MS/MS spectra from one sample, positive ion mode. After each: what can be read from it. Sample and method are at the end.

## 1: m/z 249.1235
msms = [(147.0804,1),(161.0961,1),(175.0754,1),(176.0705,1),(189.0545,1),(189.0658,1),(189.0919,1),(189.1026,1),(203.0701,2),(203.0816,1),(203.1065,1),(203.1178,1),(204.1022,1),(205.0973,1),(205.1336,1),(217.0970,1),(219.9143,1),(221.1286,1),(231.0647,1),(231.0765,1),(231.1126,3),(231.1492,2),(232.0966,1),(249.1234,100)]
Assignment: Composition C13H17N2O3+; not identified further. Elutes at 2.4 min.
Annotated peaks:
  147.0804 = C10H11O+ loss of C3H6N2O2
  161.0961 = C11H13O+ loss of C2H4N2O2
  175.0754 = C11H11O2+ loss of C2H6N2O
  176.0705 = C10H10NO2+ loss of C3H7NO
  189.0545 = C11H9O3+ loss of C2H8N2
  189.0658 = C10H9N2O2+ loss of C3H8O
  189.0919 = C12H13O2+ loss of CH4N2O
  189.1026 = C11H13N2O+ loss of C2H4O2
  203.0701 = C12H11O3+ loss of CH6N2
  203.0816 = C11H11N2O2+ loss of C2H6O
  203.1178 = C12H15N2O+ loss of CH2O2
  204.1022 = C12H14NO2+ loss of CH3NO
  205.0973 = C11H13N2O2+ loss of C2H4O
  205.1336 = C12H17N2O+ loss of CO2
  217.0970 = C12H13N2O2+ loss of CH4O
  221.1286 = C12H17N2O2+ loss of CO
  231.1126 = C13H15N2O2+ loss of H2O
  232.0966 = C13H14NO3+ loss of NH3
  249.1234 = precursor

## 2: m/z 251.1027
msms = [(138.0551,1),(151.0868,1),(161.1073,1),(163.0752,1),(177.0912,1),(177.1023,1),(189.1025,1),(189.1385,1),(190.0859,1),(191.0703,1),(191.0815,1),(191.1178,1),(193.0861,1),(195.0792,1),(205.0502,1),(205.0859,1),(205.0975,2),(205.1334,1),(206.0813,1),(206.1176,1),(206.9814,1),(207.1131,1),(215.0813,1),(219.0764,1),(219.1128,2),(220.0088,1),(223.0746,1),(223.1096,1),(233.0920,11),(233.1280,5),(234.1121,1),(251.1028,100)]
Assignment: Composition C12H15N2O4+; not identified further. Elutes at 2.6 min.
Annotated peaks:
  138.0551 = C7H8NO2+ loss of C5H7NO2
  151.0868 = C8H11N2O+ loss of C4H4O3
  161.1073 = C10H13N2+ loss of C2H2O4
  163.0752 = C10H11O2+ loss of C2H4N2O2
  177.0912 = C11H13O2+ loss of CH2N2O2
  177.1023 = C10H13N2O+ loss of C2H2O3
  189.1025 = C11H13N2O+ loss of CH2O3
  190.0859 = C11H12NO2+ loss of CH3NO2
  191.0703 = C11H11O3+ loss of CH4N2O
  191.0815 = C10H11N2O2+ loss of C2H4O2
  193.0861 = C11H13O3+ loss of CH2N2O
  205.0502 = C11H9O4+ loss of CH6N2
  205.0975 = C11H13N2O2+ loss of CH2O2
  206.0813 = C11H12NO3+ loss of CH3NO
  207.1131 = C11H15N2O2+ loss of CO2
  215.0813 = C12H11N2O2+ loss of 2 H2O
  219.0764 = C11H11N2O3+ loss of CH4O
  233.0920 = C12H13N2O3+ loss of H2O
  251.1028 = precursor

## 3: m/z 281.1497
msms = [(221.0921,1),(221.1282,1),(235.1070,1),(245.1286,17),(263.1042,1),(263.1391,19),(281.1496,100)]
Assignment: Composition C14H21N2O4+; not identified further. Elutes at 2.3 min.
Possible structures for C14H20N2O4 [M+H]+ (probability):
  NCCCC(NC(Cc1ccccc1)C(=O)O)C(=O)O 0.16
  2,5-bis(propylamino)terephthalic acid, CCCNc1cc(C(=O)O)c(NCCC)cc1C(=O)O 0.09
  none of these 0.75
Annotated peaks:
  221.0921 = C11H13N2O3+ loss of C3H8O
  245.1286 = C14H17N2O2+ loss of 2 H2O
  263.1391 = C14H19N2O3+ loss of H2O
  281.1496 = precursor

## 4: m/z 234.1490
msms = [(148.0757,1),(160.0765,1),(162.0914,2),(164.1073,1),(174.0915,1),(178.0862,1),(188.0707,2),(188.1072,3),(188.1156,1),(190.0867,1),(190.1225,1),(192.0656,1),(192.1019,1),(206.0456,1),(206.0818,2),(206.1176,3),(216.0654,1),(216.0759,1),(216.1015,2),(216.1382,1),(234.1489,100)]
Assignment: Composition C14H20NO2+; not identified further. Elutes at 2.5 min.
Annotated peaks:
  148.0757 = C9H10NO+ loss of C5H10O
  160.0765 = C10H10NO+ loss of C4H10O
  162.0914 = C10H12NO+ loss of C4H8O
  164.1073 = C10H14NO+ loss of C4H6O
  174.0915 = C11H12NO+ loss of C3H8O
  178.0862 = C10H12NO2+ loss of C4H8
  188.1072 = C12H14NO+ loss of C2H6O
  190.0867 = C11H12NO2+ loss of C3H8
  190.1225 = C12H16NO+ loss of C2H4O
  192.1019 = C11H14NO2+ loss of C3H6
  206.1176 = C12H16NO2+ loss of C2H4
  216.1382 = C14H18NO+ loss of H2O
  234.1489 = precursor

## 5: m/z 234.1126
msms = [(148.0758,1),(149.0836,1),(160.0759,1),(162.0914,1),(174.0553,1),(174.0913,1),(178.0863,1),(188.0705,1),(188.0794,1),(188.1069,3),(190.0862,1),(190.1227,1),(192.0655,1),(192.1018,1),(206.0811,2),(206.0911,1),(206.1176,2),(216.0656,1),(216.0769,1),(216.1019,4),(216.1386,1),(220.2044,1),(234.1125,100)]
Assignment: Composition C13H16NO3+; not identified further. Elutes at 2.7 min.
Annotated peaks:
  148.0758 = C9H10NO+ loss of C4H6O2
  149.0836 = C9H11NO+•
  160.0759 = C10H10NO+ loss of C3H6O2
  162.0914 = C10H12NO+ loss of C3H4O2
  174.0553 = C10H8NO2+ loss of C3H8O
  174.0913 = C11H12NO+ loss of C2H4O2
  178.0863 = C10H12NO2+ loss of C3H4O
  188.0705 = C11H10NO2+ loss of C2H6O
  188.1069 = C12H14NO+ loss of CH2O2
  190.0862 = C11H12NO2+ loss of C2H4O
  190.1227 = C12H16NO+ loss of CO2
  192.0655 = C10H10NO3+ loss of C3H6
  192.1018 = C11H14NO2+ loss of C2H2O
  206.0811 = C11H12NO3+ loss of C2H4
  206.1176 = C12H16NO2+ loss of CO
  216.1019 = C13H14NO2+ loss of H2O
  234.1125 = precursor

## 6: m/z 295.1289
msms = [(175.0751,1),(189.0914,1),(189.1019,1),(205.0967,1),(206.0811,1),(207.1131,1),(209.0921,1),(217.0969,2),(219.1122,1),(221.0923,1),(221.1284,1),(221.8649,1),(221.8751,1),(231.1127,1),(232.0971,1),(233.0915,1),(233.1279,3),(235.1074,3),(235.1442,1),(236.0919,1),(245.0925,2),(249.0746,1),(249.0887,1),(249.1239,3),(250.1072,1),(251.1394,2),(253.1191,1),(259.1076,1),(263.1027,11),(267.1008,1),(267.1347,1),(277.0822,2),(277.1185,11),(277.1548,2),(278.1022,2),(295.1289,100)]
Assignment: Composition C14H19N2O5+; not identified further. Elutes at 2.6 min.
Annotated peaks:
  175.0751 = C11H11O2+ loss of C3H8N2O3
  189.0914 = C12H13O2+ loss of C2H6N2O3
  206.0811 = C11H12NO3+ loss of C3H7NO2
  207.1131 = C11H15N2O2+ loss of C3H4O3
  209.0921 = C10H13N2O3+ loss of C4H6O2
  217.0969 = C12H13N2O2+ loss of C2H6O3
  221.0923 = C11H13N2O3+ loss of C3H6O2
  221.1284 = C12H17N2O2+ loss of C2H2O3
  231.1127 = C13H15N2O2+ loss of CH2O2 + H2O
  232.0971 = C13H14NO3+ loss of CH5NO2
  236.0919 = C12H14NO4+ loss of C2H5NO
  245.0925 = C13H13N2O3+ loss of CH6O2
  249.0887 = C12H13N2O4+ loss of C2H6O
  249.1239 = C13H17N2O3+ loss of CH2O2
  251.1394 = C13H19N2O3+ loss of CO2
  253.1191 = C12H17N2O4+ loss of C2H2O
  259.1076 = C14H15N2O3+ loss of 2 H2O
  263.1027 = C13H15N2O4+ loss of CH4O
  267.1347 = C13H19N2O4+ loss of CO
  277.1185 = C14H17N2O4+ loss of H2O
  278.1022 = C14H16NO5+ loss of NH3
  295.1289 = precursor

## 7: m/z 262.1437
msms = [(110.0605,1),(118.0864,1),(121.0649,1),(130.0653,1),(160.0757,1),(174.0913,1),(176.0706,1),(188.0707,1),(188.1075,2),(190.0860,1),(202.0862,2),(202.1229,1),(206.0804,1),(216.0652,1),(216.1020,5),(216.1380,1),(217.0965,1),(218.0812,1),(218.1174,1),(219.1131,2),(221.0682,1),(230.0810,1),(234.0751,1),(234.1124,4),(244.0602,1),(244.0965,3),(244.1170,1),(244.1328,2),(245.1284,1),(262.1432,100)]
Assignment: Composition C15H20NO3+; not identified further. Elutes at 2.8 min.
Annotated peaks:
  110.0605 = C6H8NO+ loss of C9H12O2
  118.0864 = C5H12NO2+ loss of C10H8O
  121.0649 = C8H9O+ loss of C7H11NO2
  130.0653 = C9H8N+ loss of C6H12O3
  160.0757 = C10H10NO+ loss of C5H10O2
  174.0913 = C11H12NO+ loss of C4H8O2
  176.0706 = C10H10NO2+ loss of C5H10O
  188.0707 = C11H10NO2+ loss of C4H10O
  188.1075 = C12H14NO+ loss of C3H6O2
  190.0860 = C11H12NO2+ loss of C4H8O
  202.0862 = C12H12NO2+ loss of C3H8O
  202.1229 = C13H16NO+ loss of C2H4O2
  216.1020 = C13H14NO2+ loss of C2H6O
  218.0812 = C12H12NO3+ loss of C3H8
  218.1174 = C13H16NO2+ loss of C2H4O
  234.1124 = C13H16NO3+ loss of C2H4
  262.1432 = precursor

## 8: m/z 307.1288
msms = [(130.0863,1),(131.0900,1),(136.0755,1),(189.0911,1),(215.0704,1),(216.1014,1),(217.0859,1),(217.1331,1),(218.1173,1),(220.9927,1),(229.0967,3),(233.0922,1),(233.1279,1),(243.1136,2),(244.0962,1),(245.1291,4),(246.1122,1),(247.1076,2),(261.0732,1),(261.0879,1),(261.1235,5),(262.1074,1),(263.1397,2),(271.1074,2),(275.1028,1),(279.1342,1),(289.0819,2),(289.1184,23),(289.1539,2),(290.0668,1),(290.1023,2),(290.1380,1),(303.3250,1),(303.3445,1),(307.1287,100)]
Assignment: Composition C15H19N2O5+; not identified further. Elutes at 2.1 min.
Annotated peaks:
  130.0863 = C6H12NO2+ loss of C9H7NO3
  217.0859 = C13H13O3+ loss of C2H6N2O2
  233.0922 = C12H13N2O3+ loss of C3H6O2
  243.1136 = C14H15N2O2+ loss of CH2O2 + H2O
  245.1291 = C14H17N2O2+ loss of CH2O3
  247.1076 = C13H15N2O3+ loss of C2H4O2
  261.0879 = C13H13N2O4+ loss of C2H6O
  261.1235 = C14H17N2O3+ loss of CH2O2
  262.1074 = C14H16NO4+ loss of CH3NO
  263.1397 = C14H19N2O3+ loss of CO2
  275.1028 = C14H15N2O4+ loss of CH4O
  279.1342 = C14H19N2O4+ loss of CO
  289.1184 = C15H17N2O4+ loss of H2O
  290.1023 = C15H16NO5+ loss of NH3
  307.1287 = precursor

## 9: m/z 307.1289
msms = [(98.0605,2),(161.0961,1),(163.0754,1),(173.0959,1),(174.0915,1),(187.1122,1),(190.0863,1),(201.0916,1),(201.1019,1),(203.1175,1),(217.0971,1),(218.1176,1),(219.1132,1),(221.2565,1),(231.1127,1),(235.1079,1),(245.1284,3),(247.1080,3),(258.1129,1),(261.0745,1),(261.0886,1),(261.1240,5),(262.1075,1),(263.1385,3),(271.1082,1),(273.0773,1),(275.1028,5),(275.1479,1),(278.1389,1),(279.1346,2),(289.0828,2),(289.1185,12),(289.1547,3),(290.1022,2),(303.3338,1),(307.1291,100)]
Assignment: Composition C15H19N2O5+; not identified further. Elutes at 2.8 min.
Annotated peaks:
  98.0605 = C5H8NO+
  161.0961 = C11H13O+ loss of C4H6N2O4
  163.0754 = C10H11O2+ loss of C5H8N2O3
  173.0959 = C12H13O+ loss of C3H6N2O4
  174.0915 = C11H12NO+ loss of C4H7NO4
  187.1122 = C13H15O+ loss of C2H4N2O4
  190.0863 = C11H12NO2+ loss of C4H7NO3
  201.0916 = C13H13O2+ loss of C2H6N2O3
  217.0971 = C12H13N2O2+ loss of C3H6O3
  218.1176 = C13H16NO2+ loss of C2H3NO3
  219.1132 = C12H15N2O2+ loss of C3H4O3
  231.1127 = C13H15N2O2+ loss of C2H4O3
  235.1079 = C12H15N2O3+ loss of C3H4O2
  245.1284 = C14H17N2O2+ loss of CH2O3
  247.1080 = C13H15N2O3+ loss of C2H4O2
  261.0886 = C13H13N2O4+ loss of C2H6O
  261.1240 = C14H17N2O3+ loss of CH2O2
  262.1075 = C14H16NO4+ loss of CH3NO
  271.1082 = C15H15N2O3+ loss of 2 H2O
  275.1028 = C14H15N2O4+ loss of CH4O
  279.1346 = C14H19N2O4+ loss of CO
  289.1185 = C15H17N2O4+ loss of H2O
  290.1022 = C15H16NO5+ loss of NH3
  307.1291 = precursor

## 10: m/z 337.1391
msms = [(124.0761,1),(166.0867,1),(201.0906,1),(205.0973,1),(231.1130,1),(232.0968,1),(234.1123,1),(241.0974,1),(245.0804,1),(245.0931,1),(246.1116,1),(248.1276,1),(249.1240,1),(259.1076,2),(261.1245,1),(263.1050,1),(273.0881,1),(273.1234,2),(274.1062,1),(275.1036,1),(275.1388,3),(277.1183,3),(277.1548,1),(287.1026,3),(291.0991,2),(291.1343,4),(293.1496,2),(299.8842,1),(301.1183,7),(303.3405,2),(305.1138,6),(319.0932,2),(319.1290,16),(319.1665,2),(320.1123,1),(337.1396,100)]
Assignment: Composition C16H21N2O6+; not identified further. Elutes at 2.8 min.
Annotated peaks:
  124.0761 = C7H10NO+
  166.0867 = C9H12NO2+ loss of C7H9NO4
  205.0973 = C11H13N2O2+ loss of C5H8O4
  231.1130 = C13H15N2O2+ loss of C3H6O4
  232.0968 = C13H14NO3+ loss of C3H7NO3
  234.1123 = C13H16NO3+ loss of C3H5NO3
  241.0974 = C14H13N2O2+ loss of C2H8O4
  245.0931 = C13H13N2O3+ loss of C3H8O3
  249.1240 = C13H17N2O3+ loss of C3H4O3
  259.1076 = C14H15N2O3+ loss of C2H6O3
  261.1245 = C14H17N2O3+ loss of C2H4O3
  273.0881 = C14H13N2O4+ loss of C2H8O2
  273.1234 = C15H17N2O3+ loss of CH2O2 + H2O
  275.1036 = C14H15N2O4+ loss of C2H6O2
  277.1183 = C14H17N2O4+ loss of C2H4O2
  287.1026 = C15H15N2O4+ loss of CH6O2
  291.0991 = C14H15N2O5+ loss of C2H6O
  291.1343 = C15H19N2O4+ loss of CH2O2
  293.1496 = C15H21N2O4+ loss of CO2
  301.1183 = C16H17N2O4+ loss of 2 H2O
  305.1138 = C15H17N2O5+ loss of CH4O
  319.1290 = C16H19N2O5+ loss of H2O
  337.1396 = precursor

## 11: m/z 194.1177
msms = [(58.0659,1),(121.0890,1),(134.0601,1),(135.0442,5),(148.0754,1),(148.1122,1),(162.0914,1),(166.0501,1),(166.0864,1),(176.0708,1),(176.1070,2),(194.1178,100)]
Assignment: Composition C11H16NO2+; not identified further. Elutes at 2.4 min.
Annotated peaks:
  58.0659 = C3H8N+ loss of C8H8O2
  121.0890 = C8H11N+•
  134.0601 = C8H8NO+ loss of C3H8O
  135.0442 = C8H7O2+ loss of C3H9N
  148.0754 = C9H10NO+ loss of C2H6O
  148.1122 = C10H14N+ loss of CH2O2
  162.0914 = C10H12NO+ loss of CH4O
  166.0864 = C9H12NO2+ loss of C2H4
  176.1070 = C11H14NO+ loss of H2O
  194.1178 = precursor

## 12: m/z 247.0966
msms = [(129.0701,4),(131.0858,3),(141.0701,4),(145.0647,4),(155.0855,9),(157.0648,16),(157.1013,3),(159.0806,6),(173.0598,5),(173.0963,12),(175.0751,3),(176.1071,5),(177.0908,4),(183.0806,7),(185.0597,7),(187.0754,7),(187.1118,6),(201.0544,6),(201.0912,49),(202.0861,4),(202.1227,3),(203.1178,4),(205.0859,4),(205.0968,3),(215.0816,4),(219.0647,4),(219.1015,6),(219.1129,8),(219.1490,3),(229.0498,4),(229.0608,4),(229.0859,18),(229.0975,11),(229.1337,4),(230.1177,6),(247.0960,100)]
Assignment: Composition C14H15O4+; not identified further. Elutes at 2.6 min.
Annotated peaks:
  129.0701 = C10H9+ loss of C4H6O4
  131.0858 = C10H11+ loss of C4H4O4
  141.0701 = C11H9+ loss of C3H6O4
  145.0647 = C10H9O+ loss of C4H6O3
  155.0855 = C12H11+ loss of C2H4O4
  157.0648 = C11H9O+ loss of C3H6O3
  157.1013 = C12H13+ loss of C2H2O4
  159.0806 = C11H11O+ loss of C3H4O3
  173.0598 = C11H9O2+ loss of C3H6O2
  173.0963 = C12H13O+ loss of C2H2O3
  175.0751 = C11H11O2+ loss of C3H4O2
  177.0908 = C11H13O2+ loss of C3H2O2
  183.0806 = C13H11O+ loss of CH2O2 + H2O
  185.0597 = C12H9O2+ loss of C2H6O2
  187.0754 = C12H11O2+ loss of C2H4O2
  201.0544 = C12H9O3+ loss of C2H6O
  201.0912 = C13H13O2+ loss of CH2O2
  205.0859 = C12H13O3+ loss of C2H2O
  219.1015 = C13H15O3+ loss of CO
  229.0859 = C14H13O3+ loss of H2O
  247.0960 = precursor

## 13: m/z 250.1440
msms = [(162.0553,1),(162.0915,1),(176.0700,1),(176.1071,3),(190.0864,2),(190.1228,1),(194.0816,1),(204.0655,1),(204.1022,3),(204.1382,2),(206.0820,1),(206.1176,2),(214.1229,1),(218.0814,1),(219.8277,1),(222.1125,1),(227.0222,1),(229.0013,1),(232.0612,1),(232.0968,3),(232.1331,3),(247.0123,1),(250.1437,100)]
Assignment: Composition C14H20NO3+; not identified further. Elutes at 2.2 min.
Annotated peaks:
  162.0553 = C9H8NO2+ loss of C5H12O
  162.0915 = C10H12NO+ loss of C4H8O2
  176.1071 = C11H14NO+ loss of C3H6O2
  190.0864 = C11H12NO2+ loss of C3H8O
  190.1228 = C12H16NO+ loss of C2H4O2
  194.0816 = C10H12NO3+ loss of C4H8
  204.1022 = C12H14NO2+ loss of C2H6O
  204.1382 = C13H18NO+ loss of CH2O2
  206.0820 = C11H12NO3+ loss of C3H8
  206.1176 = C12H16NO2+ loss of C2H4O
  214.1229 = C14H16NO+ loss of 2 H2O
  222.1125 = C12H16NO3+ loss of C2H4
  232.1331 = C14H18NO2+ loss of H2O
  250.1437 = precursor

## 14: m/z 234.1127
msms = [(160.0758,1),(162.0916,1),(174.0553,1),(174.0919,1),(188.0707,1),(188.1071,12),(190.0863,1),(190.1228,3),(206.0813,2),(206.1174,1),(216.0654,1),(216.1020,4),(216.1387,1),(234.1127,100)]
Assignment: Composition C13H16NO3+; not identified further. Elutes at 2.2 min.
Annotated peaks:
  160.0758 = C10H10NO+ loss of C3H6O2
  162.0916 = C10H12NO+ loss of C3H4O2
  174.0553 = C10H8NO2+ loss of C3H8O
  174.0919 = C11H12NO+ loss of C2H4O2
  188.0707 = C11H10NO2+ loss of C2H6O
  188.1071 = C12H14NO+ loss of CH2O2
  190.0863 = C11H12NO2+ loss of C2H4O
  190.1228 = C12H16NO+ loss of CO2
  206.0813 = C11H12NO3+ loss of C2H4
  206.1174 = C12H16NO2+ loss of CO
  216.1020 = C13H14NO2+ loss of H2O
  234.1127 = precursor

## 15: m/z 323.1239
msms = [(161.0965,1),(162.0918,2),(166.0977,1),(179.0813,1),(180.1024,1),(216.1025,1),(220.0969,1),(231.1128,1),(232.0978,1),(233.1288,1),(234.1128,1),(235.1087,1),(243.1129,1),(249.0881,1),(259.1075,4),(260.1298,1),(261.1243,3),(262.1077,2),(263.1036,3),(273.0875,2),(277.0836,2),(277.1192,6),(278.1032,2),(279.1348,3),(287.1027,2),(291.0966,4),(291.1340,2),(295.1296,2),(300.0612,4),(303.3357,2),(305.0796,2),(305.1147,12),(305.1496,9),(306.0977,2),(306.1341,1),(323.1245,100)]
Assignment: Composition C15H19N2O6+; not identified further. Elutes at 2.6 min.
Annotated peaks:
  161.0965 = C11H13O+ loss of C4H6N2O5
  162.0918 = C10H12NO+ loss of C5H7NO5
  179.0813 = C9H11N2O2+ loss of C6H8O4
  180.1024 = C10H14NO2+ loss of C5H5NO4
  216.1025 = C13H14NO2+ loss of C2H5NO4
  220.0969 = C12H14NO3+ loss of C3H5NO3
  231.1128 = C13H15N2O2+ loss of C2H4O4
  232.0978 = C13H14NO3+ loss of C2H5NO3
  233.1288 = C13H17N2O2+ loss of C2H2O4
  234.1128 = C13H16NO3+ loss of C2H3NO3
  235.1087 = C12H15N2O3+ loss of C3H4O3
  243.1129 = C14H15N2O2+ loss of CH4O4
  249.0881 = C12H13N2O4+ loss of C3H6O2
  261.1243 = C14H17N2O3+ loss of CH2O3
  262.1077 = C14H16NO4+ loss of CH3NO2
  263.1036 = C13H15N2O4+ loss of C2H4O2
  273.0875 = C14H13N2O4+ loss of CH6O2
  277.0836 = C13H13N2O5+ loss of C2H6O
  277.1192 = C14H17N2O4+ loss of CH2O2
  278.1032 = C14H16NO5+ loss of CH3NO
  279.1348 = C14H19N2O4+ loss of CO2
  287.1027 = C15H15N2O4+ loss of 2 H2O
  295.1296 = C14H19N2O5+ loss of CO
  305.1147 = C15H17N2O5+ loss of H2O
  306.0977 = C15H16NO6+ loss of NH3
  323.1245 = precursor

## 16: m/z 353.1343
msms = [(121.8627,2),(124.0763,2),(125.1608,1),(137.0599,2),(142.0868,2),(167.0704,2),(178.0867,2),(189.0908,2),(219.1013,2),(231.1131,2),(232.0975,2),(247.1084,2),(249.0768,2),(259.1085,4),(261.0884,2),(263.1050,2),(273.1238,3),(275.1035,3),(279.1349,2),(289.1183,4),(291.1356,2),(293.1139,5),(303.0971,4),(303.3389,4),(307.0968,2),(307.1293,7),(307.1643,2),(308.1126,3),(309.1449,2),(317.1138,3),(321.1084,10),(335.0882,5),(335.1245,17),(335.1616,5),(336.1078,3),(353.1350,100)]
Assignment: Ion formula probably C16H21N2O7+. Elutes at 2.2 min.
Annotated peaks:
  124.0763 = C7H10NO+
  137.0599 = C8H9O2+
  142.0868 = C7H12NO2+
  167.0704 = C9H11O3+ loss of C7H10N2O4
  178.0867 = C10H12NO2+ loss of C6H9NO5
  189.0908 = C12H13O2+ loss of C4H8N2O5
  231.1131 = C13H15N2O2+ loss of C3H6O5
  232.0975 = C13H14NO3+ loss of C3H7NO4
  247.1084 = C13H15N2O3+ loss of C3H6O4
  249.0768 = C13H13O5+ loss of C3H8N2O2
  259.1085 = C14H15N2O3+ loss of C2H6O4
  261.0884 = C13H13N2O4+ loss of C3H8O3
  273.1238 = C15H17N2O3+ loss of CH4O4
  275.1035 = C14H15N2O4+ loss of C2H6O3
  279.1349 = C14H19N2O4+ loss of C2H2O3
  289.1183 = C15H17N2O4+ loss of CH2O2 + H2O
  291.1356 = C15H19N2O4+ loss of CH2O3
  293.1139 = C14H17N2O5+ loss of C2H4O2
  307.1293 = C15H19N2O5+ loss of CH2O2
  309.1449 = C15H21N2O5+ loss of CO2
  317.1138 = C16H17N2O5+ loss of 2 H2O
  321.1084 = C15H17N2O6+ loss of CH4O
  335.1245 = C16H19N2O6+ loss of H2O
  336.1078 = C16H18NO7+ loss of NH3
  353.1350 = precursor

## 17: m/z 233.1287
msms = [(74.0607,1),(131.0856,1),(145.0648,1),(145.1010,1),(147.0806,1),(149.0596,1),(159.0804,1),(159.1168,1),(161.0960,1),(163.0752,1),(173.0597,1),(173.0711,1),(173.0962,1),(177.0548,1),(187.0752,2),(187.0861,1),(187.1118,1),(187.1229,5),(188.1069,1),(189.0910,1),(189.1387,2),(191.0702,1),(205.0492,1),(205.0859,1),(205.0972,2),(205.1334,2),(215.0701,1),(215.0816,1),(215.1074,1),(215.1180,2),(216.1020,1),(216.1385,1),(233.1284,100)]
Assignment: C13H17N2O2+; most likely C13H16N2O2 as [M+H]+. No structure assigned. Elutes at 2.1 min.
Annotated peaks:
  74.0607 = C3H8NO+ loss of C10H9NO
  131.0856 = C10H11+ loss of C3H6N2O2
  145.0648 = C10H9O+ loss of C3H8N2O
  145.1010 = C11H13+ loss of C2H4N2O2
  147.0806 = C10H11O+ loss of C3H6N2O
  149.0596 = C9H9O2+ loss of C4H8N2
  159.0804 = C11H11O+ loss of C2H6N2O
  159.1168 = C12H15+ loss of CH2N2O2
  161.0960 = C11H13O+ loss of C2H4N2O
  163.0752 = C10H11O2+ loss of C3H6N2
  173.0597 = C11H9O2+ loss of C2H8N2
  173.0711 = C10H9N2O+ loss of C3H8O
  173.0962 = C12H13O+ loss of CH4N2O
  187.0752 = C12H11O2+ loss of CH6N2
  187.1229 = C12H15N2+ loss of CH2O2
  188.1069 = C12H14NO+ loss of CH3NO
  189.0910 = C12H13O2+ loss of CH4N2
  189.1387 = C12H17N2+ loss of CO2
  205.0972 = C11H13N2O2+ loss of C2H4
  205.1334 = C12H17N2O+ loss of CO
  215.1180 = C13H15N2O+ loss of H2O
  216.1020 = C13H14NO2+ loss of NH3
  233.1284 = precursor

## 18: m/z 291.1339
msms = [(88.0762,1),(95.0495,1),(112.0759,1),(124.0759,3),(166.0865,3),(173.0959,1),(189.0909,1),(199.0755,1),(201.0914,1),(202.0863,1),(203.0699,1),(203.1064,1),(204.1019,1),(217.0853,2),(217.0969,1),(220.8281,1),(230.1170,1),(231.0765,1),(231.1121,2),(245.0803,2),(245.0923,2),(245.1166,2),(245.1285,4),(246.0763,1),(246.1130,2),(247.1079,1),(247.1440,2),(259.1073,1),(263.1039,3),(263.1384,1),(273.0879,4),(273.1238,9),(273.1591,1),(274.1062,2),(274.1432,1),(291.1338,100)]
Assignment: Composition C15H19N2O4+; not identified further. Elutes at 2.7 min.
Annotated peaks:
  88.0762 = C4H10NO+
  95.0495 = C6H7O+ loss of C9H12N2O3
  112.0759 = C6H10NO+ loss of C9H9NO3
  124.0759 = C7H10NO+ loss of C8H9NO3
  166.0865 = C9H12NO2+ loss of C6H7NO2
  173.0959 = C12H13O+ loss of C3H6N2O3
  189.0909 = C12H13O2+ loss of C3H6N2O2
  199.0755 = C13H11O2+ loss of C2H8N2O2
  201.0914 = C13H13O2+ loss of C2H6N2O2
  202.0863 = C12H12NO2+ loss of C3H7NO2
  203.1064 = C13H15O2+ loss of C2H4N2O2
  204.1019 = C12H14NO2+ loss of C3H5NO2
  217.0969 = C12H13N2O2+ loss of C3H6O2
  231.0765 = C12H11N2O3+ loss of C3H8O
  245.0923 = C13H13N2O3+ loss of C2H6O
  245.1285 = C14H17N2O2+ loss of CH2O2
  246.0763 = C13H12NO4+ loss of C2H7N
  246.1130 = C14H16NO3+ loss of CH3NO
  247.1079 = C13H15N2O3+ loss of C2H4O
  247.1440 = C14H19N2O2+ loss of CO2
  263.1039 = C13H15N2O4+ loss of C2H4
  273.1238 = C15H17N2O3+ loss of H2O
  291.1338 = precursor

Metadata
Listed for the study as a whole: Synechococcus, environmental samples
MS platform: Orbitrap QExactive HF
Preparation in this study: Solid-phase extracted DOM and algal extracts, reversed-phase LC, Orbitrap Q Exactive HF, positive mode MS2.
Material: marine DOM
Title: DOM Interlab-LCMS 2021 - lab15
